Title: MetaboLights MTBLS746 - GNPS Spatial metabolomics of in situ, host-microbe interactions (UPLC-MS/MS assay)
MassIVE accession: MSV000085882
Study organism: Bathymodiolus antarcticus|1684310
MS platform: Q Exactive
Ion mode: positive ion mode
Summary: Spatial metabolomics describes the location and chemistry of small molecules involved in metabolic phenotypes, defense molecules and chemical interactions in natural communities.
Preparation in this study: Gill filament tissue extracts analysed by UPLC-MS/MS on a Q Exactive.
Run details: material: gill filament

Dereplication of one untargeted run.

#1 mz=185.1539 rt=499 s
55.0552  43 <C4H7+>
57.0344  141 <C3H5O+>
57.0708  128 <C4H9+>
61.0293  38
67.0551  328 <C5H7+>
69.0706  266 <C5H9+>
71.0499  213 <C4H7O+>
79.0551  37
81.0705  266 <C6H9+>
83.0862  290 <C6H11+>
85.0655  409 <C5H9O+>
93.0705  302 <C7H9+ (C4H12O2 lost)>
95.0860  152 <C7H11+ (C4H10O2 lost)>
97.0653  53 <C6H9O+ (C5H12O lost)>
97.1017  112 <C7H13+ (C4H8O2 lost)>
99.0809  105 <C6H11O+ (C5H10O lost)>
107.0860  578 <C8H11+ (C3H10O2 lost)>
109.1016  1000 <C8H13+ (C3H8O2 lost)>
111.0809  149 <C7H11O+ (C4H10O lost)>
115.9642  31
117.9800  125
121.1015  410 <C9H13+ (C2H8O2 lost)>
123.1172  506 <C9H15+ (C2H6O2 lost)>
125.0964  126 <C8H13O+ (C3H8O lost)>
127.1122  48 <C8H15O+ (C3H6O lost)>
139.0755  48
139.1119  285 <C9H15O+ (C2H6O lost)>
149.0963  131
149.1326  695 <C11H17+ (2 H2O lost)>
167.0704  42
167.1070  294
167.1431  294 <C11H19O+ (H2O lost)>
185.1539  740 <precursor>
ID: Ion C11H21O2+, likely [M+H]+ of C11H20O2; structure open.

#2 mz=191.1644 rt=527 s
57.0708  222 <C4H9+>
59.0500  1000 <C3H7O+>
95.0861  33
114.8936  40
131.0860  75
133.1014  74
135.0808  35
135.1172  84
149.0450  37
149.0963  37
159.1171  88
161.1325  239
167.0558  89
173.1329  89
ID: Ion C10H23O3+, likely [M+H]+ of C10H22O3; structure open.
Structure candidates for C10H22O3 [M+H]+, most likely first: 1-(1-butoxypropan-2-yloxy)propan-2-ol, CCCCOCC(C)OCC(C)O, p=9%; 1-(1-butoxypropoxy)propan-2-ol, CCCCOC(CC)OCC(C)O, p=6%; 3-(3-butoxypropoxy)propan-1-ol, CCCCOCCCOCCCO (in silico), p=3%; not listed, p=82%

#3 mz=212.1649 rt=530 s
55.0551  45 <C4H7+>
57.0708  43 <C4H9+>
67.0550  139 <C5H7+>
69.0706  235 <C5H9+>
71.0499  37
81.0706  232 <C6H9+>
83.0862  374 <C6H11+>
85.0654  31
93.0705  271 <C7H9+>
95.0861  115 <C7H11+>
97.0653  135 <C6H9O+>
97.1018  75 <C7H13+>
100.0762  127 <C5H10NO+>
107.0860  184 <C8H11+>
109.1017  116 <C8H13+>
110.0966  36
111.0809  146 <C7H11O+>
114.0916  120 <C6H12NO+ (C6H10O lost)>
121.1015  126 <C9H13+ (C3H9NO2 lost)>
123.1170  74 <C9H15+ (C3H7NO2 lost)>
125.1327  37
128.1073  39
135.1169  95 <C10H15+ (C2H7NO2 lost)>
149.1327  952 <C11H17+ (CH5NO2 lost)>
159.1171  39
166.1592  990 <C11H20N+ (CH2O2 lost)>
167.1433  371 <C11H19O+ (CH3NO lost)>
177.1277  95 <C12H17O+ (H2O + NH3 lost)>
184.1698  191 <C11H22NO+ (CO lost)>
194.1541  147 <C12H20NO+ (H2O lost)>
195.1384  81 <C12H19O2+ (NH3 lost)>
212.1647  1000 <precursor>
ID: The ion is C12H22NO2+.

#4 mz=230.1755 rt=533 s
54.8970  60
54.9917  51
55.0634  44
61.0730  45
65.8960  43
69.0707  192 <C5H9+>
77.0110  51
111.0809  56 <C7H11O+>
115.0755  101 <C6H11O2+>
116.0791  114
129.8571  53
149.1326  212 <C11H17+ (CH7NO3 lost)>
166.1591  118 <C11H20N+ (CH2O2 + H2O lost)>
167.1433  113 <C11H19O+ (CH5NO2 lost)>
168.1219  45
172.7942  50
195.1384  215 <C12H19O2+ (H2O + NH3 lost)>
204.1336  47
212.1647  1000 <C12H22NO2+ (H2O lost)>
213.1489  63 <C12H21O3+ (NH3 lost)>
230.1748  54 <precursor>
ID: Ion C12H24NO3+, likely [M+H]+ of C12H23NO3; structure open.

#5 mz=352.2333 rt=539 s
55.0551  34
89.0605  48 <C4H9O2+>
99.0446  78 <C5H7O2+>
101.0602  215 <C5H9O2+>
101.0966  89 <C6H13O+>
129.0549  527 <C6H9O3+>
173.0810  1000 <C8H13O4+>
189.1488  52 <C10H21O3+>
ID: Ion C16H34NO7+, likely [M+NH4]+ of C16H30O7; structure open.
Structure candidates for C16H30O7 [M+NH4]+, most likely first: CCCCOCCOCCOCCOC(=O)CCCC(=O)OC (in silico), p=18%; not listed, p=82%

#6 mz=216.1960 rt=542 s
55.0551  104 <C4H7+>
57.0707  152 <C4H9+>
67.0551  78 <C5H7+>
68.0429  42
69.0706  150 <C5H9+>
71.0863  76 <C5H11+>
81.0705  224 <C6H9+>
83.0862  431 <C6H11+>
85.0655  62 <C5H9O+>
93.0705  47 <C7H9+>
95.0495  49 <C6H7O+>
95.0861  138 <C7H11+>
97.0654  131 <C6H9O+>
97.1017  349 <C7H13+>
99.0809  31
100.0762  54 <C5H10NO+>
107.0860  198 <C8H11+>
109.1016  95 <C8H13+>
111.0809  149 <C7H11O+>
114.0918  73 <C6H12NO+>
121.1015  208 <C9H13+ (C3H13NO2 lost)>
123.1172  66 <C9H15+ (C3H11NO2 lost)>
125.0964  166
128.1072  48 <C7H14NO+ (C5H12O lost)>
129.0914  31
135.1172  75 <C10H15+ (C2H11NO2 lost)>
139.1120  69 <C9H15O+ (C3H11NO lost)>
142.9965  331
160.0231  232
163.1483  1000 <C12H19+ (2 H2O + NH3 lost)>
181.1589  467 <C12H21O+ (H2O + NH3 lost)>
198.1855  198 <C12H24NO+ (H2O lost)>
216.1962  31 <precursor>
ID: The ion is C12H26NO2+.

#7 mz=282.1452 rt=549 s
55.0551  78 <C4H7+>
56.0139  65 <C2H2NO+>
73.0654  50 <C4H9O+>
75.0644  32
79.0548  68 <C6H7+>
81.0705  799 <C6H9+>
84.0450  834 <C4H6NO+>
89.0892  32
99.0195  70 <C3H3N2O2+>
127.0504  1000 <C5H7N2O2+>
130.0249  457 <C3H4N3O3+>
153.0910  32
170.0562  148 <C6H8N3O3+>
171.8171  37
200.2011  54
210.0874  484 <C9H12N3O3+ (C4H8O lost)>
258.2367  40
ID: Ion formula probably C13H20N3O4+.

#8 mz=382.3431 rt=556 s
72.0816  234 <C4H10N+>
294.2429  1000 <C18H32NO2+ (C4H12N2 lost)>
311.2695  87 <C18H35N2O2+ (C4H9N lost)>
365.3164  432 <C22H41N2O2+ (NH3 lost)>
382.3429  371 <precursor>
ID: Ion C22H44N3O2+, likely [M+H]+ of C22H43N3O2; structure open.

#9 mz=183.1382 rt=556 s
57.0707  93 <C4H9+>
67.0550  220 <C5H7+>
69.0706  185 <C5H9+>
71.0499  71 <C4H7O+>
81.0705  566 <C6H9+>
83.0861  62 <C6H11+>
85.0654  55 <C5H9O+ (C6H10O lost)>
93.0703  65 <C7H9+ (C4H10O2 lost)>
95.0860  526 <C7H11+ (C4H8O2 lost)>
98.9847  154
99.0445  70 <C5H7O2+ (C6H12 lost)>
105.0339  113
105.0703  68 <C8H9+ (C3H10O2 lost)>
107.0859  54 <C8H11+ (C3H8O2 lost)>
109.0652  58 <C7H9O+ (C4H10O lost)>
109.1016  139 <C8H13+ (C3H6O2 lost)>
113.9640  58
119.0858  75 <C9H11+ (C2H8O2 lost)>
121.1015  120 <C9H13+ (C2H6O2 lost)>
123.0808  115 <C8H11O+ (C3H8O lost)>
123.1171  1000 <C9H15+ (C2H4O2 lost)>
127.0157  77
127.0757  96 <C7H11O2+ (C4H8 lost)>
137.0962  94 <C9H13O+ (C2H6O lost)>
137.1326  626 <C10H17+ (CH2O2 lost)>
147.1169  232 <C11H15+ (2 H2O lost)>
155.1430  46 <C10H19O+ (CO lost)>
165.0910  128
165.1275  358 <C11H17O+ (H2O lost)>
165.1637  47
177.9565  45
183.1381  526 <precursor>
ID: Ion C11H19O2+, likely [M+H]+ of C11H18O2; structure open.

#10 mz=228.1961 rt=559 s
55.0551  135 <C4H7+>
67.0550  252 <C5H7+>
69.0706  199 <C5H9+>
71.0499  35
81.0706  449 <C6H9+>
83.0862  542 <C6H11+>
85.0655  46 <C5H9O+>
91.0549  32
93.0705  127 <C7H9+>
95.0861  1000 <C7H11+>
97.0654  123 <C6H9O+>
97.1018  388 <C7H13+>
99.0810  36
105.0703  41 <C8H9+>
107.0860  76 <C8H11+>
109.1017  668 <C8H13+>
111.0808  113 <C7H11O+>
111.1173  40 <C8H15+>
119.0859  183 <C9H11+>
121.1014  45 <C9H13+>
123.0809  35
123.1171  163 <C9H15+>
125.0964  39
133.1013  217 <C10H13+ (C3H13NO2 lost)>
135.1171  39
137.0962  105
147.1169  143 <C11H15+ (C2H11NO2 lost)>
149.1325  81 <C11H17+ (C2H9NO2 lost)>
151.1483  136 <C11H19+ (C2H7NO2 lost)>
175.1484  777 <C13H19+ (2 H2O + NH3 lost)>
193.1588  260 <C13H21O+ (H2O + NH3 lost)>
210.1572  95
210.1857  74 <C13H24NO+ (H2O lost)>
211.1696  34
228.1956  42 <precursor>
ID: The ion is C13H26NO2+. Likely class: Fatty Acyls.

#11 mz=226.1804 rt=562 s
55.0551  52 <C4H7+>
57.0707  84 <C4H9+>
67.0550  96 <C5H7+>
69.0706  90 <C5H9+>
71.0863  52 <C5H11+>
81.0705  329 <C6H9+>
83.0862  302 <C6H11+>
85.0654  44 <C5H9O+>
86.0606  39
93.0705  89 <C7H9+>
95.0861  240 <C7H11+>
97.0653  79 <C6H9O+>
97.1017  186 <C7H13+>
100.0762  83 <C5H10NO+>
107.0859  197 <C8H11+>
109.1016  64 <C8H13+>
110.0968  59 <C7H12N+>
111.0808  98 <C7H11O+>
114.0917  92 <C6H12NO+>
121.1015  177 <C9H13+>
123.1171  45 <C9H15+>
124.1123  96 <C8H14N+>
125.0964  62 <C8H13O+>
128.1073  48 <C7H14NO+ (C6H10O lost)>
131.0857  40 <C10H11+ (C3H13NO2 lost)>
135.1170  51 <C10H15+ (C3H9NO2 lost)>
138.1278  60 <C9H16N+ (C4H8O2 lost)>
149.1326  33
163.1482  539 <C12H19+ (CH5NO2 lost)>
173.1326  128 <C13H17+ (2 H2O + NH3 lost)>
180.1748  997 <C12H22N+ (CH2O2 lost)>
181.1588  202 <C12H21O+ (CH3NO lost)>
190.1590  49 <C13H20N+ (2 H2O lost)>
198.1853  168 <C12H24NO+ (CO lost)>
208.1696  116 <C13H22NO+ (H2O lost)>
226.1802  1000 <precursor>
ID: The ion is C13H24NO2+.

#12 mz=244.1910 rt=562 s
67.0021  35
81.0705  65 <C6H9+>
83.0861  45 <C6H11+>
95.0861  37
107.0860  31
121.1015  37
163.1482  172 <C12H19+ (CH7NO3 lost)>
173.1328  51 <C13H17+ (H9NO3 lost)>
180.1748  317 <C12H22N+ (CH2O2 + H2O lost)>
181.1588  93 <C12H21O+ (CH5NO2 lost)>
198.1854  106 <C12H24NO+ (CH2O2 lost)>
208.1697  96 <C13H22NO+ (2 H2O lost)>
226.1803  1000 <C13H24NO2+ (H2O lost)>
ID: Ion C13H26NO3+, likely [M+H]+ of C13H25NO3; structure open. Likely class: Fatty Acyls.
Structure candidates for C13H25NO3 [M+H]+, most likely first: 13-amino-13-oxotridecanoic acid, NC(=O)CCCCCCCCCCCC(=O)O (in silico), p=21%; not listed, p=79%

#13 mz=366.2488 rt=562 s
89.0603  40 <C4H9O2+>
101.0965  43 <C6H13O+>
111.0445  117 <C6H7O2+>
115.0757  51 <C6H11O2+>
143.0705  112 <C7H11O3+>
155.0704  113 <C8H11O3+>
187.0967  1000 <C9H15O4+>
207.1593  55 <C10H23O4+>
261.1336  74
ID: Ion C17H36NO7+, likely [M+NH4]+ of C17H32O7; structure open.
Structure candidates for C17H32O7 [M+NH4]+, most likely first: CCCCOCCOCCOCCOC(=O)CCCCC(=O)OC (in silico), p=15%; not listed, p=85%

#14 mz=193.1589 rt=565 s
57.0344  24
57.0707  48 <C4H9+>
59.0500  305 <C3H7O+>
67.0551  93 <C5H7+>
67.9772  46
69.0705  26
71.0499  84 <C4H7O+>
73.0656  55 <C4H9O+>
81.0705  201 <C6H9+>
83.0861  51 <C6H11+>
85.0655  29
91.0548  70 <C7H7+>
93.0704  106 <C7H9+>
95.0861  270 <C7H11+ (C6H10O lost)>
97.0655  48 <C6H9O+ (C7H12 lost)>
105.0702  107 <C8H9+ (C5H12O lost)>
107.0860  141 <C8H11+ (C5H10O lost)>
109.0651  52 <C7H9O+ (C6H12 lost)>
109.1016  138 <C8H13+ (C5H8O lost)>
111.0809  29 <C7H11O+ (C6H10 lost)>
119.0859  274 <C9H11+ (C4H10O lost)>
121.1013  102 <C9H13+ (C4H8O lost)>
123.0809  56 <C8H11O+ (C5H10 lost)>
133.0650  24
133.1014  304 <C10H13+ (C3H8O lost)>
135.1171  119 <C10H15+ (C3H6O lost)>
137.0964  52 <C9H13O+ (C4H8 lost)>
147.1169  149 <C11H15+ (C2H6O lost)>
149.1326  147 <C11H17+ (C2H4O lost)>
161.0963  216
175.1119  66
175.1483  725 <C13H19+ (H2O lost)>
193.1589  1000 <precursor>
ID: The ion is C13H21O+.

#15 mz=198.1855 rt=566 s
55.0550  42 <C4H7+>
57.0708  27 <C4H9+>
58.0660  219 <C3H8N+>
59.0738  316
60.9847  20
66.9576  20
67.0550  31 <C5H7+>
69.0706  129 <C5H9+>
71.0497  36 <C4H7O+>
71.0862  23 <C5H11+>
81.0706  130 <C6H9+>
81.9635  20
83.0862  275 <C6H11+>
85.0654  37 <C5H9O+>
86.0607  43 <C4H8NO+>
93.0706  34 <C7H9+>
95.0860  74 <C7H11+>
97.0654  80 <C6H9O+>
97.1018  256 <C7H13+>
100.0762  157 <C5H10NO+ (C7H14 lost)>
107.0859  109 <C8H11+ (C4H13NO lost)>
109.1016  44 <C8H13+ (C4H11NO lost)>
111.0808  127 <C7H11O+ (C5H13N lost)>
114.0917  122 <C6H12NO+ (C6H12 lost)>
121.1015  115 <C9H13+ (C3H11NO lost)>
123.1172  31 <C9H15+ (C3H9NO lost)>
125.0962  46 <C8H13O+ (C4H11N lost)>
128.1072  38 <C7H14NO+ (C5H10 lost)>
135.1169  37 <C10H15+ (C2H9NO lost)>
152.1519  26
156.1754  24 <C10H22N+ (C2H2O lost)>
163.1482  562 <C12H19+ (H2O + NH3 lost)>
170.1548  25 <C10H20NO+ (C2H4 lost)>
180.1021  39
181.1589  290 <C12H21O+ (NH3 lost)>
198.1854  1000 <precursor>
ID: The ion is C12H24NO+.

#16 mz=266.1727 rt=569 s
59.0500  44 <C3H7O+>
66.0304  15
67.0212  16
80.9674  18
81.0705  22 <C6H9+>
95.0861  215 <C7H11+>
107.0860  21 <C8H11+>
109.1016  19 <C8H13+>
111.0809  170 <C7H11O+>
114.8933  17
121.1014  25 <C9H13+>
133.1009  20 <C10H13+>
140.9950  19
142.0462  16
156.9973  23
172.1678  17
183.1402  19
197.0293  23
199.0446  109
203.1798  146
221.1905  34
241.0918  136
241.1053  18
266.1728  1000 <precursor>
ID: The ion is C13H25NNaO3+. This ion alone may not settle the call.

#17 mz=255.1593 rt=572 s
57.0707  63 <C4H9+>
95.0861  34
98.9847  200
109.1017  101 <C8H13+>
137.0962  67 <C9H13O+>
139.0755  93 <C8H11O2+>
149.1327  67 <C11H17+>
151.1482  93 <C11H19+>
167.1432  57 <C11H19O+ (C3H4O3 lost)>
175.1484  36
191.1433  55 <C13H19O+ (CH2O2 + H2O lost)>
193.1588  40
195.1382  1000 <C12H19O2+ (C2H4O2 lost)>
ID: The ion is C14H23O4+.

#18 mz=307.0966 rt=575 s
121.0288  1000 <C7H5O2+>
213.0548  392 <C13H9O3+ (C6H6O lost)>
307.0965  810 <precursor>
ID: Ion C19H15O4+, likely [M+H]+ of C19H14O4; structure open. Likely class: Benzene and substituted derivatives.
Structure candidates for C19H14O4 [M+H]+, most likely first: O=C(c1ccc(O)cc1)c1ccc(O)cc1-c1ccc(O)cc1, p=15%; [4-(4-hydroxyphenoxy)phenyl]-(4-hydroxyphenyl)methanone, O=C(c1ccc(O)cc1)c1ccc(Oc2ccc(O)cc2)cc1, p=4%; not listed, p=81%
